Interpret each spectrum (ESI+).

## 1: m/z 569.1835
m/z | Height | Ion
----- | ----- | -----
73.0285 | 10 | C3H5O2+
85.0283 | 6 | C4H5O2+
97.0285 | 7 | C5H5O2+
107.0491 | 100 | C7H7O+
115.0391 | 5 | C5H7O3+
149.0596 | 9 | C9H9O2+
169.0497 | 19 | C8H9O4+
193.0493 | 5 | C10H9O4+
211.0596 | 5 | C10H11O5+
235.0598 | 7 | C12H11O5+
275.0910 | 25 | C15H15O5+
287.0908 | 5 | C16H15O5+
341.1021 | 7 | C19H17O6+
353.1015 | 6 | 
Assignment: Composition C26H33O14+; not identified further. Likely class: Flavonoids. Confidence 1.00. Elutes at 216 s.

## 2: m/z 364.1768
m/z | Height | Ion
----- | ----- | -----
71.0856 | 11 | C5H11+
99.0804 | 17 | C6H11O+
113.0598 | 7 | C6H9O2+
123.0804 | 8 | C8H11O+
126.0219 | 29 | C2H8NO3S+
155.1065 | 11 | C9H15O2+
175.1483 | 11 | C13H19+
177.1271 | 12 | C12H17O+
193.1586 | 72 | C13H21O+
220.0635 | 23 | C8H14NO4S+
221.1534 | 100 | C14H21O2+
232.0635 | 15 | C9H14NO4S+
239.1641 | 11 | C14H23O3+
248.0950 | 14 | C10H18NO4S+
Assignment: C16H30NO6S+; most likely C16H29NO6S as [M+H]+. No structure assigned. Likely class: Fatty Acyls. Confidence 0.92. Elutes at 223 s.
Structure candidates for C16H29NO6S [M+H]+, most likely first: CCCCCC(=O)CCC(=O)CCCCC(=O)NCCS(=O)(=O)O (in silico), p=0.15; CCCCCC(=O)CCCC(=O)CCCC(=O)NCCS(=O)(=O)O (in silico), p=0.03; none of these, p=0.82

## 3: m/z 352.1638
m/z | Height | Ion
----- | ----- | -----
97.0648 | 5 | 
120.0809 | 24 | C8H10N+ phenylalanine immonium
130.0649 | 37 | C9H8N+ indolylmethyl (quinolinium)
132.0808 | 18 | C9H10N+ (*Cc1c[nH]c2ccccc12)
144.0808 | 60 | C10H10N+
146.0602 | 10 | C9H8NO+
153.1279 | 5 | 
159.0917 | 100 | C10H11N2+ tryptophan immonium
166.0867 | 5 | C9H12NO2+ (*NC(Cc1ccccc1)C(=O)O)
170.0598 | 34 | C11H8NO+
182.0809 | 4 | 
196.0966 | 22 | 
214.1075 | 6 | 
335.1373 | 20 | 
Assignment: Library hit: Trp-Phe; C20H21N3O3; [M+H]+; NC(Cc1c[nH]c2ccccc12)C(=O)NC(Cc1ccccc1)C(=O)O. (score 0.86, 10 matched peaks). Elutes at 220 s.

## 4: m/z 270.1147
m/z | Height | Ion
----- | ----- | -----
93.0698 | 11 | C7H9+
95.0854 | 12 | C7H11+
121.1010 | 19 | C9H13+
122.0271 | 34 | C3H8NO2S+
131.0857 | 3 | 
149.0122 | 6 | 
149.0961 | 100 | C10H13O+
153.0733 | 6 | C9H13S+
181.0681 | 61 | C10H13OS+ loss of C3H7NO2
228.9779 | 3 | 
229.0188 | 9 | 
246.9828 | 6 | 
252.1593 | 42 | 
270.1156 | 55 | precursor
Assignment: Composition C13H20NO3S+; not identified further. Likely class: Carboxylic acids and derivatives. Confidence 0.98. Elutes at 217 s.

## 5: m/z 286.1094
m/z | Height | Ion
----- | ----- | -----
88.0393 | 31 | C3H6NO2+
97.0648 | 56 | C6H9O+
111.0440 | 94 | C6H7O2+
119.0855 | 29 | C9H11+
123.0440 | 35 | C7H7O2+
151.0212 | 35 | C8H7OS+
151.0575 | 68 | C9H11S+
164.1070 | 50 | C10H14NO+
165.0910 | 83 | C10H13O2+
179.0524 | 27 | C10H11OS+
181.0680 | 100 | C10H13OS+
182.1174 | 36 | C10H16NO2+
197.0630 | 31 | C10H13O2S+ loss of C3H7NO2
286.1103 | 30 | precursor
Assignment: C13H20NO4S+; most likely C13H19NO4S as [M+H]+. No structure assigned. Likely class: Carboxylic acids and derivatives. Confidence 0.71. Elutes at 221 s.

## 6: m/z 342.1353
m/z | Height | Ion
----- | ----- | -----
126.0219 | 14 | C2H8NO3S+
147.0805 | 18 | C10H11O+
157.1010 | 10 | C12H13+
161.0593 | 5 | C10H9O2+
161.1326 | 5 | C12H17+
171.1166 | 9 | C13H15+
175.0762 | 9 | C11H11O2+
175.1116 | 88 | C12H15O+
189.1272 | 100 | C13H17O+
191.1429 | 23 | C13H19O+
199.1114 | 11 | C14H15O+
217.1221 | 61 | C14H17O2+
324.1254 | 10 | C16H22NO4S+ loss of H2O
342.1364 | 41 | precursor
Assignment: Composition C16H24NO5S+; not identified further. Confidence 0.98. Elutes at 213 s.

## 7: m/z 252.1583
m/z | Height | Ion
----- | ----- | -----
104.1070 | 1 | 
206.1537 | 25 | C13H20NO+ loss of CH2O2
234.1486 | 59 | C14H20NO2+ loss of H2O
252.1591 | 100 | precursor
Assignment: C14H22NO3+; most likely C14H21NO3 as [M+H]+. No structure assigned. Confidence 0.91. Elutes at 215 s.
Structure candidates for C14H21NO3 [M+H]+, most likely first: (2,3-dimethoxyphenyl)-piperidin-4-ylmethanol, COc1cccc(C(O)C2CCNCC2)c1OC, p=0.06; CCCCN1CCC2C=CCC(C(=O)O)C2C1=O, p=0.03; CCN1C(=O)C2C3CC4C(OC1(C(C)C)C42)C3O, p=0.03; none of these, p=0.88

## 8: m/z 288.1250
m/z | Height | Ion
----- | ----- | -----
79.0542 | 5 | C6H7+
91.0542 | 3 | 
93.0698 | 20 | C7H9+
95.0854 | 13 | C7H11+
119.0854 | 7 | C9H11+
121.1011 | 49 | C9H13+
122.0269 | 28 | C3H8NO2S+
131.0854 | 7 | C10H11+
149.0960 | 100 | C10H13O+
153.0731 | 47 | C9H13S+
167.1065 | 5 | C10H15O2+
181.0679 | 60 | C10H13OS+
199.0784 | 39 | C10H15O2S+ loss of C3H7NO2
270.1154 | 12 | C13H20NO3S+ loss of H2O
Assignment: Composition C13H22NO4S+; not identified further. Confidence 0.99. Elutes at 215 s.

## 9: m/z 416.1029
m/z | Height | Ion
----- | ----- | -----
57.9528 | 3 | 
70.0652 | 16 | C4H8N+
77.0973 | 3 | 
78.1122 | 3 | 
86.0963 | 29 | C5H12N+
89.0596 | 4 | C4H9O2+
132.0652 | 7 | C5H10NO3+
133.0852 | 3 | 
171.0767 | 49 | C7H11N2O3+
217.0539 | 4 | 
337.7643 | 4 | 
380.0846 | 27 | C14H14N5O8+ loss of 2 H2O
398.0942 | 100 | C14H16N5O9+ loss of H2O
416.1035 | 33 | precursor
Assignment: Level 4: C14H17N5O10 | [M+H]+. Elutes at 214 s.

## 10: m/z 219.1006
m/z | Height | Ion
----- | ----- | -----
81.0005 | 14 | 
131.0015 | 21 | 
131.0856 | 17 | C10H11+ loss of C3H4O3
149.0121 | 61 | 
155.0293 | 20 | 
157.0651 | 11 | C11H9O+ loss of C2H6O2
159.0804 | 23 | C11H11O+ loss of C2H4O2
167.0228 | 14 | 
169.0648 | 12 | C12H9O+ loss of CH6O2
174.0676 | 24 | C11H10O2+•
177.0070 | 32 | 
189.0909 | 100 | C12H13O2+ loss of CH2O
201.0908 | 35 | C13H13O2+ loss of H2O
219.1015 | 92 | precursor
Assignment: Composition C13H15O3+; not identified further. Confidence 1.00. Elutes at 223 s.
Structure candidates for C13H16O4 [M+H-H2O]+, most likely first: COc1cc(C2OCC3COCC32)ccc1O, p=0.23; COc1cc(C23COCC2COC3)ccc1O, p=0.08; CC(=O)c1ccc2c(c1)C(O)C(C(C)(C)O)O2, p=0.04; none of these, p=0.65

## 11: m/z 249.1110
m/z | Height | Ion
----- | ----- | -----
129.0701 | 4 | C10H9+
131.0853 | 10 | C10H11+
157.0650 | 5 | C11H9O+ loss of C3H8O3
159.0804 | 22 | C11H11O+ loss of C3H6O3
161.0959 | 9 | C11H13O+ loss of C3H4O3
171.0798 | 5 | C12H11O+ loss of C2H6O3
187.0753 | 26 | C12H11O2+ loss of C2H6O2
189.0909 | 13 | C12H13O2+ loss of C2H4O2
199.0744 | 4 | C13H11O2+ loss of CH6O2
204.0775 | 8 | C12H12O3+•
216.0774 | 4 | C13H12O3+•
221.1168 | 6 | C13H17O3+ loss of CO
231.1011 | 9 | C14H15O3+ loss of H2O
249.1117 | 100 | precursor
Assignment: Composition C14H17O4+; not identified further. Confidence 1.00. Elutes at 214 s.

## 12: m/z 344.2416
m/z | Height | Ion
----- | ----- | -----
60.0810 | 24 | C3H10N+
81.0699 | 35 | C6H9+
83.0856 | 5 | C6H11+
85.0284 | 84 | C4H5O2+
121.1013 | 7 | C9H13+
123.1168 | 100 | C9H15+
144.1020 | 6 | C7H14NO2+
147.1167 | 17 | C11H15+
163.0388 | 6 | C9H7O3+
165.1275 | 15 | C11H17O+
171.0661 | 5 | 
218.1536 | 8 | 
267.1586 | 16 | C15H23O4+ loss of C3H11NO
344.2429 | 63 | precursor
Assignment: Lipid: CAR 11:1;O (C18H33NO5, [M+H]+). Only the carbons, unsaturation and extra oxygens of the chain are known. Elutes at 221 s.

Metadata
Sample origin: Ursus arctos
MS platform: Q Exactive
Extract: 50% methanol
Method: LC-MS/MS, Q Exactive, DDA
Material: feces
Title: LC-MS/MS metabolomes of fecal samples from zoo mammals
